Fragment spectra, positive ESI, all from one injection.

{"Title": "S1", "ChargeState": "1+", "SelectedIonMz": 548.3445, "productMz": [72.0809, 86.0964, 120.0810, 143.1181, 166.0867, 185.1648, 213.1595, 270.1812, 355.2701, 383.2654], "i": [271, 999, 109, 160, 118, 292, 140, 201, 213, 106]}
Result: C28H46N5O6+; most likely C28H45N5O6 as [M+H]+. No structure assigned. Likely class: Polypeptides. (p = 1.00). Retention time: 4.8 min.
Fragment ions: m/z 383.2654 C19H35N4O4+ | m/z 355.2701 C18H35N4O3+ | m/z 270.1812 C13H24N3O3+ | m/z 213.1595 C11H21N2O2+ | m/z 185.1648 C10H21N2O+ | m/z 166.0867 C9H12NO2+ | m/z 143.1181 C7H15N2O+ | m/z 120.0810 C8H10N+ | m/z 86.0964 C5H12N+ | m/z 72.0809 C4H10N+

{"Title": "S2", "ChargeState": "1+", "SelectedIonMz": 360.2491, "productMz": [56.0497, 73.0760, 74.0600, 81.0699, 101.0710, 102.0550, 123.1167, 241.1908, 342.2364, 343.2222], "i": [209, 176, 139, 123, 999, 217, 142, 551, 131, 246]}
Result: C17H34N3O5+; most likely C17H33N3O5 as [M+H]+. No structure assigned. (p = 1.00). Retention time: 4.8 min.
Fragment ions: m/z 343.2222 C17H31N2O5+ (loss of NH3) | m/z 241.1908 C13H25N2O2+ | m/z 123.1167 C9H15+ | m/z 102.0550 C4H8NO2+ | m/z 101.0710 C4H9N2O+ | m/z 81.0699 C6H9+ | m/z 74.0600 C3H8NO+ | m/z 73.0760 C3H9N2+ | m/z 56.0497 C3H6N+
Possible structures for C17H33N3O5 [M+H]+ (probability): CCCCCCCCC(=O)NC(CCN)C(=O)NC(C(=O)O)C(C)O (in silico), p=0.07 | CCC(C)CCCCC(=O)NC(CCN)C(=O)NC(C(=O)O)C(C)O (in silico), p=0.03 | none of these, p=0.90

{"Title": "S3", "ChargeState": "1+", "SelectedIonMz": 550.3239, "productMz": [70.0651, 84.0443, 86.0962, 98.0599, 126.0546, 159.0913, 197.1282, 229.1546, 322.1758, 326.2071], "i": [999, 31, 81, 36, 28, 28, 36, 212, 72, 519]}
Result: C27H44N5O7+; most likely C27H43N5O7 as [M+H]+. No structure assigned. (p = 0.98). Retention time: 4.8 min.
Fragment ions: m/z 326.2071 C16H28N3O4+ | m/z 322.1758 C16H24N3O4+ | m/z 229.1546 C11H21N2O3+ | m/z 86.0962 C5H12N+ | m/z 70.0651 C4H8N+

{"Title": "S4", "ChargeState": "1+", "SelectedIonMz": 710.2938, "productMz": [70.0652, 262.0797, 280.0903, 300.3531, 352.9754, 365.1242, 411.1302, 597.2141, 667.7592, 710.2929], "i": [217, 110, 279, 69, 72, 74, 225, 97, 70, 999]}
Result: C32H45N7NaO8S+; most likely C32H45N7O8S as [M+Na]+. No structure assigned. This ion alone may not settle the call. (p = 0.92). Retention time: 4.9 min.
Fragment ions: m/z 710.2929 C32H45N7NaO8S+ precursor | m/z 262.0797 C10H13N3NaO4+ | m/z 70.0652 C4H8N+

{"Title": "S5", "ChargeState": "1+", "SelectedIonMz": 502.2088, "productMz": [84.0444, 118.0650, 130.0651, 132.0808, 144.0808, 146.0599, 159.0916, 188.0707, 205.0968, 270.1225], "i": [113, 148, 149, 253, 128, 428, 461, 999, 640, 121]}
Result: C27H28N5O5+; most likely C27H27N5O5 as [M+H]+. No structure assigned. Likely class: Carboxylic acids and derivatives. (p = 0.96). Retention time: 4.9 min.
Fragment ions: m/z 270.1225 C15H16N3O2+ | m/z 205.0968 C11H13N2O2+ | m/z 188.0707 C11H10NO2+ | m/z 159.0916 C10H11N2+ | m/z 146.0599 C9H8NO+ | m/z 144.0808 C10H10N+ | m/z 132.0808 C9H10N+ | m/z 130.0651 C9H8N+ | m/z 118.0650 C8H8N+ | m/z 84.0444 C4H6NO+
Possible structures for C27H27N5O5 [M+H]+ (probability): O=C1CCC(C(=O)NC(Cc2c[nH]c3ccccc23)C(=O)NC(Cc2c[nH]c3ccccc23)C(=O)O)N1 (in silico), p=0.14 | none of these, p=0.86

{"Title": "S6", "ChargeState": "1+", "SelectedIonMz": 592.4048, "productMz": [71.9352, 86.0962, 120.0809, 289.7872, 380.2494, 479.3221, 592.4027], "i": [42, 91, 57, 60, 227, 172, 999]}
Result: C29H55N5NaO6+; most likely C29H55N5O6 as [M+Na]+. No structure assigned. Likely class: Carboxylic acids and derivatives. This ion alone may not settle the call. (p = 0.93). Retention time: 5.0 min.
Fragment ions: m/z 592.4027 C29H55N5NaO6+ precursor | m/z 380.2494 C15H34N5O6+ | m/z 120.0809 C8H10N+ | m/z 86.0962 C5H12N+

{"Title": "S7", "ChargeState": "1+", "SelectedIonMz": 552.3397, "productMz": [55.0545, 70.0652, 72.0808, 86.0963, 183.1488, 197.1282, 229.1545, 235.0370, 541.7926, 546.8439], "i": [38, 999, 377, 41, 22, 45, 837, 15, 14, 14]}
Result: Ion formula C27H46N5O7+; adduct and structure open. (p = 0.91). Retention time: 5.0 min.
Fragment ions: m/z 229.1545 C11H21N2O3+ | m/z 197.1282 C10H17N2O2+ | m/z 86.0963 C5H12N+ | m/z 72.0808 C4H10N+ | m/z 70.0652 C4H8N+

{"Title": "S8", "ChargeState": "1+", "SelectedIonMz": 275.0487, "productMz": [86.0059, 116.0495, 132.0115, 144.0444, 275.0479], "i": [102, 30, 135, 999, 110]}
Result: C13H11N2O3S+; most likely C13H10N2O3S as [M+H]+. No structure assigned. (p = 0.98). Retention time: 5.2 min.
Fragment ions: m/z 275.0479 C13H11N2O3S+ precursor | m/z 144.0444 C9H6NO+ | m/z 132.0115 C4H6NO2S+ | m/z 86.0059 C3H4NS+
Possible structures for C13H10N2O3S [M+H]+ (probability): Indolokine A4, O=C(C1=NC(C(=O)O)CS1)c1c[nH]c2ccccc12, p=0.49 | none of these, p=0.51

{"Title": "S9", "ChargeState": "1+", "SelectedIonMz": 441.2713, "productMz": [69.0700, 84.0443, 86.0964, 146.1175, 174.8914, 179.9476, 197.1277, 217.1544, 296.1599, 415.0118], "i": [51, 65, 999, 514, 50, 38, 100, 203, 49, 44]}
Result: C21H37N4O6+; most likely C21H36N4O6 as [M+H]+. No structure assigned. Likely class: Polypeptides. (p = 0.93). Retention time: 5.2 min.
Fragment ions: m/z 296.1599 C14H22N3O4+ | m/z 217.1544 C10H21N2O3+ | m/z 197.1277 C10H17N2O2+ | m/z 146.1175 C7H16NO2+ | m/z 86.0964 C5H12N+ | m/z 84.0443 C4H6NO+ | m/z 69.0700 C5H9+
Possible structures for C21H36N4O6 [M+H]+ (probability): CCC(C)C(NC(=O)C1CCC(=O)N1)C(=O)NC(C)C(=O)NC(CC(C)C)C(=O)OC (in silico), p=0.13 | CCC(C)C(NC(=O)C1CCC(=O)N1)C(=O)NC(C)C(=O)NC(C(=O)OC)C(C)CC (in silico), p=0.05 | none of these, p=0.82

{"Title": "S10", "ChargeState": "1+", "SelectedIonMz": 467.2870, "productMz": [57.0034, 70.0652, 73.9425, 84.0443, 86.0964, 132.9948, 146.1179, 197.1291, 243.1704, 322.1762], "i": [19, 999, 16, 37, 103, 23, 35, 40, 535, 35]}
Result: C23H39N4O6+; most likely C23H38N4O6 as [M+H]+. No structure assigned. Likely class: Polypeptides. (p = 0.96). Retention time: 5.3 min.
Fragment ions: m/z 243.1704 C12H23N2O3+ | m/z 197.1291 C10H17N2O2+ | m/z 86.0964 C5H12N+ | m/z 70.0652 C4H8N+

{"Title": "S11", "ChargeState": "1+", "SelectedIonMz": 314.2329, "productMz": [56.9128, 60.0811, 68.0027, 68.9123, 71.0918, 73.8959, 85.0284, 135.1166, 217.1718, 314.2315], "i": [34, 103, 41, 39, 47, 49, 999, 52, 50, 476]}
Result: Ion formula C17H32NO4+; adduct and structure open. (p = 1.00). Retention time: 5.4 min.
Fragment ions: m/z 314.2315 C17H32NO4+ precursor | m/z 135.1166 C10H15+ | m/z 85.0284 C4H5O2+ | m/z 60.0811 C3H10N+

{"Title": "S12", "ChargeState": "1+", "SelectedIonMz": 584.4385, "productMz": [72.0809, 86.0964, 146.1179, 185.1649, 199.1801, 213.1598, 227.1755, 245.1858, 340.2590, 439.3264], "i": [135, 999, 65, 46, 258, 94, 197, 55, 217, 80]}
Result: C30H58N5O6+; most likely C30H57N5O6 as [M+H]+. No structure assigned. (p = 0.95). Retention time: 5.5 min.
Fragment ions: m/z 439.3264 C23H43N4O4+ | m/z 340.2590 C18H34N3O3+ | m/z 245.1858 C12H25N2O3+ | m/z 227.1755 C12H23N2O2+ | m/z 213.1598 C11H21N2O2+ | m/z 199.1801 C11H23N2O+ | m/z 185.1649 C10H21N2O+ | m/z 146.1179 C7H16NO2+ | m/z 86.0964 C5H12N+ | m/z 72.0809 C4H10N+
Possible structures for C30H57N5O6 [M+H]+ (probability): CC(C)CC(N)C(=O)NC(CC(C)C)C(=O)NC(CC(C)C)C(=O)NC(CC(C)C)C(=O)NC(CC(C)C)C(=O)O, p=0.24 | none of these, p=0.76

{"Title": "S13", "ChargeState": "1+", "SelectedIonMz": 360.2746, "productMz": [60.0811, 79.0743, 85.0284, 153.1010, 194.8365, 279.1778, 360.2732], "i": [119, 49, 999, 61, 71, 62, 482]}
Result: Fragments are those of a acylcarnitine. Mass fits CAR 12:0;O, C19H37NO5, as [M+H]+. The places of the oxygens and of any double bond are not determined. Retention time: 5.6 min.
Fragment ions: m/z 360.2732 C19H38NO5+ precursor | m/z 85.0284 C4H5O2+ | m/z 60.0811 C3H10N+

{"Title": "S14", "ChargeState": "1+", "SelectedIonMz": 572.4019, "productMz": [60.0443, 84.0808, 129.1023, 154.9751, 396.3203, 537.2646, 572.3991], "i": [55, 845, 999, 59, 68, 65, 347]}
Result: C28H54N5O7+; most likely C28H53N5O7 as [M+H]+. No structure assigned. Likely class: Polypeptides. (p = 0.97). Retention time: 6.1 min.
Fragment ions: m/z 572.3991 C28H54N5O7+ precursor | m/z 396.3203 C22H42N3O3+ | m/z 129.1023 C6H13N2O+ | m/z 84.0808 C5H10N+ | m/z 60.0443 C2H6NO+

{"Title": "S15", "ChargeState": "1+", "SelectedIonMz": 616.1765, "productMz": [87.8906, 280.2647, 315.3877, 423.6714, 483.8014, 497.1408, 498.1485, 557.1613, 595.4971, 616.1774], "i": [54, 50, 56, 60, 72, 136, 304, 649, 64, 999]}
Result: No confident match or formula. Retention time: 6.2 min.

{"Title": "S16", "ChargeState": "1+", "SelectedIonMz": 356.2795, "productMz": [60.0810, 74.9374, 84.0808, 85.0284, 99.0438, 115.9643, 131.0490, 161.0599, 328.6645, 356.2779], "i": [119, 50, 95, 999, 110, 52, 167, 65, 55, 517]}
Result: Ion formula C20H38NO4+; adduct and structure open. (p = 1.00). Retention time: 6.2 min.
Fragment ions: m/z 356.2779 C20H38NO4+ precursor | m/z 161.0599 C10H9O2+ | m/z 131.0490 C9H7O+ | m/z 99.0438 C5H7O2+ | m/z 85.0284 C4H5O2+ | m/z 84.0808 C5H10N+ | m/z 60.0810 C3H10N+

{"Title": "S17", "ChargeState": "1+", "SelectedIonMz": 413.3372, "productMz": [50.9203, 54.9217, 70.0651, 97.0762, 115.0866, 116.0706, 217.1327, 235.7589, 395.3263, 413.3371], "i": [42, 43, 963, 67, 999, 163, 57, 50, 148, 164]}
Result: C23H45N2O4+; most likely C23H44N2O4 as [M+H]+. No structure assigned. (p = 0.95). Retention time: 6.5 min.
Fragment ions: m/z 413.3371 C23H45N2O4+ precursor | m/z 395.3263 C23H43N2O3+ (loss of H2O) | m/z 217.1327 C13H17N2O+ | m/z 116.0706 C5H10NO2+ | m/z 115.0866 C5H11N2O+ | m/z 97.0762 C5H9N2+ | m/z 70.0651 C4H8N+

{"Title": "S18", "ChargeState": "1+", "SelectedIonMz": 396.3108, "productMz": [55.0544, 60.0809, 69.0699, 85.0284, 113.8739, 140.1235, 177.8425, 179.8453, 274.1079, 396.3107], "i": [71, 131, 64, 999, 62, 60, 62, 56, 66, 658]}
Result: Ion formula C23H42NO4+; adduct and structure open. Likely class: Fatty Acyls. (p = 1.00). Retention time: 6.5 min.
Fragment ions: m/z 396.3107 C23H42NO4+ precursor | m/z 85.0284 C4H5O2+ | m/z 69.0699 C5H9+ | m/z 60.0809 C3H10N+ | m/z 55.0544 C4H7+

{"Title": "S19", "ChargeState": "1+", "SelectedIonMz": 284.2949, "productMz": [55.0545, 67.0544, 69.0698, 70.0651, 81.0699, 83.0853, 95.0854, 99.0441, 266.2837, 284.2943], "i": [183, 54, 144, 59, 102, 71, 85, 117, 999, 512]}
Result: Ion formula C18H38NO+; adduct and structure open. (p = 1.00). Retention time: 6.7 min.
Fragment ions: m/z 284.2943 C18H38NO+ precursor | m/z 266.2837 C18H36N+ (loss of H2O) | m/z 95.0854 C7H11+ | m/z 83.0853 C6H11+ | m/z 81.0699 C6H9+ | m/z 70.0651 C4H8N+ | m/z 69.0698 C5H9+ | m/z 67.0544 C5H7+ | m/z 55.0545 C4H7+

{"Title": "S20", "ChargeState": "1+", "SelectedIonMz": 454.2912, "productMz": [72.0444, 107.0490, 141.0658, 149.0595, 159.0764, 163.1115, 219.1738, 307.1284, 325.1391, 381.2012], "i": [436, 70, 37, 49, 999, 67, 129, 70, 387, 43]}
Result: C23H40N3O6+; most likely C23H36N2O6 as [M+NH4]+. No structure assigned. (p = 0.95). Retention time: 6.7 min.
Fragment ions: m/z 381.2012 C19H29N2O6+ (loss of C4H11N) | m/z 325.1391 C15H21N2O6+ | m/z 219.1738 C15H23O+ | m/z 163.1115 C11H15O+ | m/z 159.0764 C6H11N2O3+ | m/z 149.0595 C9H9O2+ | m/z 107.0490 C7H7O+ | m/z 72.0444 C3H6NO+
Possible structures for C23H36N2O6 [M+NH4]+ (probability): CC(C)(C)c1cc(CCC(=O)OCCNC(=O)C(=O)NCCO)cc(C(C)(C)C)c1O (in silico), p=0.23 | none of these, p=0.77

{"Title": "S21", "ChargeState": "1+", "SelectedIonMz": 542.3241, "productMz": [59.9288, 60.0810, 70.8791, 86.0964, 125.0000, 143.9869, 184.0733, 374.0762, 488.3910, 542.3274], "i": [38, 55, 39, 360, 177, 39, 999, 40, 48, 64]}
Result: lysophosphatidylcholine; LPC 20:5; C28H48NO7P; [M+H]+. Retention time: 6.9 min.
Fragment ions: m/z 542.3274 C28H49NO7P+ precursor | m/z 184.0733 C5H15NO4P+ | m/z 125.0000 C2H6O4P+ | m/z 86.0964 C5H12N+ | m/z 60.0810 C3H10N+

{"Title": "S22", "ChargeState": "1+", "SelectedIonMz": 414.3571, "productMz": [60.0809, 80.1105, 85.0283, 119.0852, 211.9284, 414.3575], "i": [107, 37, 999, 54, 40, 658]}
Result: Ion formula C24H48NO4+; adduct and structure open. Likely class: Fatty Acyls. (p = 1.00). Retention time: 7.3 min.
Fragment ions: m/z 414.3575 C24H48NO4+ precursor | m/z 119.0852 C9H11+ | m/z 85.0283 C4H5O2+ | m/z 60.0809 C3H10N+

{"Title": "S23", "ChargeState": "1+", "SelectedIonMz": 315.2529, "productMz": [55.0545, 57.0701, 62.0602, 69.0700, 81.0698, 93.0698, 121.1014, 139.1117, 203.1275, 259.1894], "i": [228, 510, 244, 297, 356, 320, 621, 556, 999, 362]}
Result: C18H35O4+; most likely C18H34O4 as [M+H]+. No structure assigned. (p = 0.96). Retention time: 7.3 min.
Fragment ions: m/z 259.1894 C14H27O4+ (loss of C4H8) | m/z 203.1275 C10H19O4+ | m/z 139.1117 C9H15O+ | m/z 121.1014 C9H13+ | m/z 93.0698 C7H9+ | m/z 81.0698 C6H9+ | m/z 69.0700 C5H9+ | m/z 57.0701 C4H9+ | m/z 55.0545 C4H7+
Possible structures for C18H34O4 [M+H]+ (probability): 10-(2-ethylhexoxy)-10-oxodecanoic acid, CCCCC(CC)COC(=O)CCCCCCCCC(=O)O, p=0.13 | Dibutyl sebacate, CCCCOC(=O)CCCCCCCCC(=O)OCCCC, p=0.10 | 10-octoxy-10-oxodecanoic acid, CCCCCCCCOC(=O)CCCCCCCCC(=O)O, p=0.05 | none of these, p=0.72

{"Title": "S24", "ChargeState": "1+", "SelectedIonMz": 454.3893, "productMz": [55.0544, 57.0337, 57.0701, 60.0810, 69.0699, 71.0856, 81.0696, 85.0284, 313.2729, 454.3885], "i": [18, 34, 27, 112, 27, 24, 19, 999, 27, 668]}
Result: Ion formula C27H52NO4+; adduct and structure open. (p = 1.00). Retention time: 7.5 min.
Fragment ions: m/z 454.3885 C27H52NO4+ precursor | m/z 85.0284 C4H5O2+ | m/z 60.0810 C3H10N+

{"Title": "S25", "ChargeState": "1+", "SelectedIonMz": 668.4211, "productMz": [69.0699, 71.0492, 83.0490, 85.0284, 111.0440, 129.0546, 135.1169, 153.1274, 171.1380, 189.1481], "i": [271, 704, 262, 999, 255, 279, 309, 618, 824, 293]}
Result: C32H62NO13+; most likely C32H58O13 as [M+NH4]+. No structure assigned. (p = 1.00). Retention time: 7.6 min.
Fragment ions: m/z 189.1481 C10H21O3+ | m/z 171.1380 C10H19O2+ | m/z 153.1274 C10H17O+ | m/z 135.1169 C10H15+ | m/z 129.0546 C6H9O3+ | m/z 111.0440 C6H7O2+ | m/z 85.0284 C4H5O2+ | m/z 83.0490 C5H7O+ | m/z 71.0492 C4H7O+ | m/z 69.0699 C5H9+
Possible structures for C32H58O13 [M+NH4]+ (probability): Rha-Rha-C10-C10, CCCCCCCC(CC(=O)O)OC(=O)CC(CCCCCCC)OC1OC(C)C(O)C(O)C1OC1OC(C)C(O)C(O)C1O, p=0.33 | CCCCCCCC(CC(=O)O)OC(=O)CC(CCCCCCC)OC1OC(C)C(O)C(OC2OC(C)C(O)C(O)C2O)C1O, p=0.06 | none of these, p=0.61

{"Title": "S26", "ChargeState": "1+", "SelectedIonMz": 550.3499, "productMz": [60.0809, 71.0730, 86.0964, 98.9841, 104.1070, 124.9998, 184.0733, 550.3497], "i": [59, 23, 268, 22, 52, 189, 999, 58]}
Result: Ion formula C27H53NO8P+; adduct and structure open. (p = 1.00). Retention time: 7.9 min.
Fragment ions: m/z 550.3497 C27H53NO8P+ precursor | m/z 184.0733 C5H15NO4P+ | m/z 124.9998 C2H6O4P+ | m/z 104.1070 C5H14NO+ | m/z 86.0964 C5H12N+ | m/z 60.0809 C3H10N+

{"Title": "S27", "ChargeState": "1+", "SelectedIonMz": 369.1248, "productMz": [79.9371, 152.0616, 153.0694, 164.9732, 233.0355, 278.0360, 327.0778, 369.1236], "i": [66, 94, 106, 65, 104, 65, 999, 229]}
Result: C21H22O4P+; most likely C21H21O4P as [M+H]+. No structure assigned. (p = 0.97). Retention time: 7.9 min.
Fragment ions: m/z 369.1236 C21H22O4P+ precursor | m/z 327.0778 C18H16O4P+ (loss of C3H6) | m/z 233.0355 C12H10O3P+ | m/z 153.0694 C12H9+
Possible structures for C21H21O4P [M+H]+ (probability): diphenyl (4-propan-2-ylphenyl) phosphate, CC(C)c1ccc(OP(=O)(Oc2ccccc2)Oc2ccccc2)cc1, p=0.11 | 2-Isopropylphenyl diphenyl phosphate, CC(C)c1ccccc1OP(=O)(Oc1ccccc1)Oc1ccccc1, p=0.06 | none of these, p=0.83

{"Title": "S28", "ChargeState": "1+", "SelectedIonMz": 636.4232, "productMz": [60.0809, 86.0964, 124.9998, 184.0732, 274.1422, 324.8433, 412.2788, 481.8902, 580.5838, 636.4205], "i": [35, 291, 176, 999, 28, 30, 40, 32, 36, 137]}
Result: Ion formula C32H63NO9P+; adduct and structure open. Likely class: Glycerophospholipids. (p = 0.99). Retention time: 8.2 min.
Fragment ions: m/z 636.4205 C32H63NO9P+ precursor | m/z 184.0732 C5H15NO4P+ | m/z 124.9998 C2H6O4P+ | m/z 86.0964 C5H12N+

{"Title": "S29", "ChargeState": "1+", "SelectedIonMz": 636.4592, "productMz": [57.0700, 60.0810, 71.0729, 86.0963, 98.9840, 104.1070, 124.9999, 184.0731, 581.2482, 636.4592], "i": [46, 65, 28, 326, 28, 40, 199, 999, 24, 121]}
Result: phosphatidylcholine; PC 25:0; C33H66NO8P; [M+H]+. Retention time: 8.6 min.
Fragment ions: m/z 636.4592 C33H67NO8P+ precursor | m/z 184.0731 C5H15NO4P+ | m/z 124.9999 C2H6O4P+ | m/z 86.0963 C5H12N+ | m/z 60.0810 C3H10N+ | m/z 57.0700 C4H9+

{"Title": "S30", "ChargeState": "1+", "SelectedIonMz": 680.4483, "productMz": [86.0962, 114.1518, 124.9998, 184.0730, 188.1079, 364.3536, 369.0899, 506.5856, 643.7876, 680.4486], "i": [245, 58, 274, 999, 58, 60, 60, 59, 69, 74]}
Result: Ion formula C34H67NO10P+; adduct and structure open. (p = 0.99). Retention time: 8.6 min.
Fragment ions: m/z 680.4486 C34H67NO10P+ precursor | m/z 188.1079 C12H14NO+ | m/z 184.0730 C5H15NO4P+ | m/z 124.9998 C2H6O4P+ | m/z 86.0962 C5H12N+

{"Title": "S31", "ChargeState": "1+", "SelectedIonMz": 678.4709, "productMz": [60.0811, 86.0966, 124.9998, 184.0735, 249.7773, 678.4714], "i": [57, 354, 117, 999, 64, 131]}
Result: Ion formula C35H69NO9P+; adduct and structure open. (p = 0.98). Retention time: 8.9 min.
Fragment ions: m/z 678.4714 C35H69NO9P+ precursor | m/z 184.0735 C5H15NO4P+ | m/z 124.9998 C2H6O4P+ | m/z 86.0966 C5H12N+ | m/z 60.0811 C3H10N+

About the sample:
Organism: Homo sapiens
MS platform: Q Exactive
Sample: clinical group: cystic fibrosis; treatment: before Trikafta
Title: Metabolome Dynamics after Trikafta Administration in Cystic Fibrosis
Keywords: Cystic fibrosis, TRIKAFTA
